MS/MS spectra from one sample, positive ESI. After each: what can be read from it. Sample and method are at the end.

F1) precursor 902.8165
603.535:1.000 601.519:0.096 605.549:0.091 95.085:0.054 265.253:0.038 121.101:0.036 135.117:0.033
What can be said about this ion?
triacylglycerol; TG 54:3; C57H104O6; [M+NH4]+. Only the total of carbons and double bonds is known. Observed at 851 s. Collision energy 35.
Assigned peaks: 605.549 C39H73O4+; 603.535 C39H71O4+; 601.519 C39H69O4+; 95.085 C7H11+

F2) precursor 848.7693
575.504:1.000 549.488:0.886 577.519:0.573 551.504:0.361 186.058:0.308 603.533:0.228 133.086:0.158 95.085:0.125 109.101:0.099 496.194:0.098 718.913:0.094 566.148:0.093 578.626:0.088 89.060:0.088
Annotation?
Level 3: TG 50:2 | C53H98O6 | [M+NH4]+. Sum composition; the individual chains are not resolved. Observed at 852 s. Collision energy 35.
Assigned peaks: 603.533 C39H71O4+; 577.519 C37H69O4+; 575.504 C37H67O4+; 551.504 C35H67O4+; 549.488 C35H65O4+; 109.101 C8H13+; 95.085 C7H11+

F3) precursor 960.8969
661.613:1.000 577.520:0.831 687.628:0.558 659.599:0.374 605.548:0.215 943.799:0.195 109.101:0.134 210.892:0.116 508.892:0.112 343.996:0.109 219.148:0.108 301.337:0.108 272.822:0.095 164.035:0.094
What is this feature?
[M+NH4]+ of TG 58:2, C61H114O6 (rule-based lipid annotation). Sum composition; the individual chains are not resolved. Observed at 853 s. Collision energy 35.
Assigned peaks: 687.628 C45H83O4+; 661.613 C43H81O4+; 659.599 C43H79O4+; 605.548 C39H73O4+; 577.520 C37H69O4+; 164.035 C8H6NO3+; 109.101 C8H13+

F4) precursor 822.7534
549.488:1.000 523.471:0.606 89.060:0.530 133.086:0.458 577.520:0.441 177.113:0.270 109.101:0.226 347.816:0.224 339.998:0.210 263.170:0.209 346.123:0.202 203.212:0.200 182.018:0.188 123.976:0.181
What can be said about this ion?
C51H100NO6+; most likely C51H96O6 as [M+NH4]+. No structure assigned. Likely class: Glycerolipids. Observed at 853 s. Collision energy 35.
Assigned peaks: 577.520 C37H69O4+; 549.488 C35H65O4+; 523.471 C33H63O4+; 109.101 C8H13+

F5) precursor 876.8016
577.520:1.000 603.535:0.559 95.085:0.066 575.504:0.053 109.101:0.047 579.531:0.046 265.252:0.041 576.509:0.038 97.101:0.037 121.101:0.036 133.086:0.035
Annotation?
[M+NH4]+ of TG 52:2, C55H102O6 (rule-based lipid annotation). Observed at 854 s. Collision energy 35.
Assigned peaks: 603.535 C39H71O4+; 577.520 C37H69O4+; 575.504 C37H67O4+; 265.252 C18H33O+; 109.101 C8H13+; 95.085 C7H11+

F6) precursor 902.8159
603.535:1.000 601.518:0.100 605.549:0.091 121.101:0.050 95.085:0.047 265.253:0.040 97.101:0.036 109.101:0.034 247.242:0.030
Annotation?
triacylglycerol; TG 54:3; C57H104O6; [M+NH4]+. Observed at 855 s. Collision energy 35.
Assigned peaks: 605.549 C39H73O4+; 603.535 C39H71O4+; 601.518 C39H69O4+; 121.101 C9H13+; 95.085 C7H11+

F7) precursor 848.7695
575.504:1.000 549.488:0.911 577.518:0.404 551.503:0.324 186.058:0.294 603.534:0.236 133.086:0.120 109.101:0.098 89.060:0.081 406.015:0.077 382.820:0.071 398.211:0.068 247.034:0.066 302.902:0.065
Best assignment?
Level 3: TG 50:2 | C53H98O6 | [M+NH4]+. Only the total of carbons and double bonds is known. Observed at 855 s. Collision energy 35.
Assigned peaks: 603.534 C39H71O4+; 577.518 C37H69O4+; 575.504 C37H67O4+; 551.503 C35H67O4+; 549.488 C35H65O4+; 109.101 C8H13+

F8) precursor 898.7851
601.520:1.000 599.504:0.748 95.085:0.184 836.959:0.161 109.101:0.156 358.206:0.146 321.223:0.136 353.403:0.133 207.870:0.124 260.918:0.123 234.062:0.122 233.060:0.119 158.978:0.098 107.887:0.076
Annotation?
C57H104NO6+; most likely C57H100O6 as [M+NH4]+. No structure assigned. Likely class: Glycerolipids. Observed at 856 s. Collision energy 35.
Assigned peaks: 601.520 C39H69O4+; 599.504 C39H67O4+; 233.060 C16H9O2+; 109.101 C8H13+; 95.085 C7H11+

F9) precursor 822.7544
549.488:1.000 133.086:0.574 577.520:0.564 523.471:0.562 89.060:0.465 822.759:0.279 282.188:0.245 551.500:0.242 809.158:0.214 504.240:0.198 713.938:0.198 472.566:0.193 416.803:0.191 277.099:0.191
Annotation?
The ion is C51H100NO6+. Likely class: Glycerolipids. Observed at 857 s. Collision energy 35.
Assigned peaks: 822.759 C51H100NO6+ (precursor); 577.520 C37H69O4+; 549.488 C35H65O4+; 523.471 C33H63O4+

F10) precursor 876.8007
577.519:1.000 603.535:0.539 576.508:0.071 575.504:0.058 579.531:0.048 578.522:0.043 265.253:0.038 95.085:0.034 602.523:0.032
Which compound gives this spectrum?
Lipid: TG 52:2 (C55H102O6, [M+NH4]+). Observed at 857 s. Collision energy 35.
Assigned peaks: 603.535 C39H71O4+; 577.519 C37H69O4+; 575.504 C37H67O4+

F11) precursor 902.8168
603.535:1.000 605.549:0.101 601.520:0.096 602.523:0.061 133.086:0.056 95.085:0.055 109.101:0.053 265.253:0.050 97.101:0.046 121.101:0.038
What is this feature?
triacylglycerol; TG 54:3; C57H104O6; [M+NH4]+. Observed at 858 s. Collision energy 35.
Assigned peaks: 605.549 C39H73O4+; 603.535 C39H71O4+; 601.520 C39H69O4+; 265.253 C18H33O+; 109.101 C8H13+; 97.101 C7H13+; 95.085 C7H11+

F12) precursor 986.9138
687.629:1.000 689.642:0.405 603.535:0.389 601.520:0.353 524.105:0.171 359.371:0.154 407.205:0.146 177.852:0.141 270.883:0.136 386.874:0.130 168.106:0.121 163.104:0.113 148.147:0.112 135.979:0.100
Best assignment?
Lipid: TG 60:3 (C63H116O6, [M+NH4]+). Observed at 858 s. Collision energy 35.
Assigned peaks: 689.642 C45H85O4+; 687.629 C45H83O4+; 603.535 C39H71O4+; 601.520 C39H69O4+

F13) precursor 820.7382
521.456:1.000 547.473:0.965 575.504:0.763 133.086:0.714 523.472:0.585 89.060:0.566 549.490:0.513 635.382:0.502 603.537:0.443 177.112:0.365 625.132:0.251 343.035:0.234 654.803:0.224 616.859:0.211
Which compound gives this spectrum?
C51H98NO6+; most likely C51H94O6 as [M+NH4]+. No structure assigned. Likely class: Glycerolipids. Observed at 858 s. Collision energy 35.
Assigned peaks: 575.504 C37H67O4+; 547.473 C35H63O4+; 523.472 C33H63O4+; 521.456 C33H61O4+

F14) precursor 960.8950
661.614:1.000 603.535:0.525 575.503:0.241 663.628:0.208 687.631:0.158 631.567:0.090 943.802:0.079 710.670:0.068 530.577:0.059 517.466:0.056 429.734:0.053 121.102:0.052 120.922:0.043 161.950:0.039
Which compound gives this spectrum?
[M+NH4]+ of TG 58:2, C61H114O6 (rule-based lipid annotation). Observed at 860 s. Collision energy 35.
Assigned peaks: 687.631 C45H83O4+; 663.628 C43H83O4+; 661.614 C43H81O4+; 631.567 C41H75O4+; 603.535 C39H71O4+; 575.503 C37H67O4+; 121.102 C9H13+

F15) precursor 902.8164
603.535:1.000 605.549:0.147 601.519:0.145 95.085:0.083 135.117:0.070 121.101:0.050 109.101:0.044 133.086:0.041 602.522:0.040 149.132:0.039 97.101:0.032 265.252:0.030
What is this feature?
Level 3: TG 54:3 | C57H104O6 | [M+NH4]+. Observed at 861 s. Collision energy 35.
Assigned peaks: 605.549 C39H73O4+; 603.535 C39H71O4+; 601.519 C39H69O4+; 135.117 C10H15+; 121.101 C9H13+; 109.101 C8H13+; 95.085 C7H11+

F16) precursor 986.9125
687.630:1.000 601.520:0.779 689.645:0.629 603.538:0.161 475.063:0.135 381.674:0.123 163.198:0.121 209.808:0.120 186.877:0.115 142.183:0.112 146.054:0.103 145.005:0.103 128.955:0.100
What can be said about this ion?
Lipid: TG 60:3 (C63H116O6, [M+NH4]+). Observed at 861 s. Collision energy 35.
Assigned peaks: 689.645 C45H85O4+; 687.630 C45H83O4+; 601.520 C39H69O4+

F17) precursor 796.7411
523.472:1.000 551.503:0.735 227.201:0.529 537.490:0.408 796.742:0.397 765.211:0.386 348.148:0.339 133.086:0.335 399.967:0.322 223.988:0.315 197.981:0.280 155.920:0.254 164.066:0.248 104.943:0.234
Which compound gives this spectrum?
Lipid: TG 46:0 (C49H94O6, [M+NH4]+). Only the total of carbons and double bonds is known. Observed at 862 s. Collision energy 35.
Assigned peaks: 796.742 C49H98NO6+ (precursor); 551.503 C35H67O4+; 523.472 C33H63O4+; 227.201 C14H27O2+

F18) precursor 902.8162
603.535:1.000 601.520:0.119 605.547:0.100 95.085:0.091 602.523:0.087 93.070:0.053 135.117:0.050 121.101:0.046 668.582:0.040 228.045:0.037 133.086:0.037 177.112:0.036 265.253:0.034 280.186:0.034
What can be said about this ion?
[M+NH4]+ of TG 54:3, C57H104O6 (rule-based lipid annotation). Observed at 864 s. Collision energy 35.
Assigned peaks: 603.535 C39H71O4+; 601.520 C39H69O4+; 135.117 C10H15+; 121.101 C9H13+; 95.085 C7H11+; 93.070 C7H9+

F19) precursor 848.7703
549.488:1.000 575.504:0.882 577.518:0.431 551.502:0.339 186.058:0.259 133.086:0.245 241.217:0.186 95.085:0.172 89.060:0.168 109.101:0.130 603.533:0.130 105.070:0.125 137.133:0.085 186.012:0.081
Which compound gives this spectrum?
triacylglycerol; TG 50:2; C53H98O6; [M+NH4]+. Only the total of carbons and double bonds is known. Observed at 865 s. Collision energy 35.
Assigned peaks: 603.533 C39H71O4+; 577.518 C37H69O4+; 575.504 C37H67O4+; 551.502 C35H67O4+; 549.488 C35H65O4+; 137.133 C10H17+; 109.101 C8H13+; 105.070 C8H9+; 95.085 C7H11+

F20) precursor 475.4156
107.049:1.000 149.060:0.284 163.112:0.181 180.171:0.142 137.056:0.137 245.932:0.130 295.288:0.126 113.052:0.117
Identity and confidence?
C31H55O3+; most likely C31H54O3 as [M+H]+. No structure assigned. Likely class: Fatty Acyls. Observed at 866 s. Collision energy 35.
Assigned peaks: 163.112 C11H15O+; 149.060 C9H9O2+; 107.049 C7H7O+
Candidates for C31H54O3 [M+H]+, with the chance of each: 0.48 octadecyl 3-(3-tert-butyl-4-hydroxyphenyl)propanoate, CCCCCCCCCCCCCCCCCCOC(=O)CCc1ccc(O)c(C(C)(C)C)c1; 0.52 none of these

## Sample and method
Source: Homo sapiens
MS platform: Obitrap ID-X Tribrid
Decomposition stage: Fresh
Clinical group: deceased body donor
Time: 2-10 days (fresh, pre-placement)
Material: tibial bone
Method: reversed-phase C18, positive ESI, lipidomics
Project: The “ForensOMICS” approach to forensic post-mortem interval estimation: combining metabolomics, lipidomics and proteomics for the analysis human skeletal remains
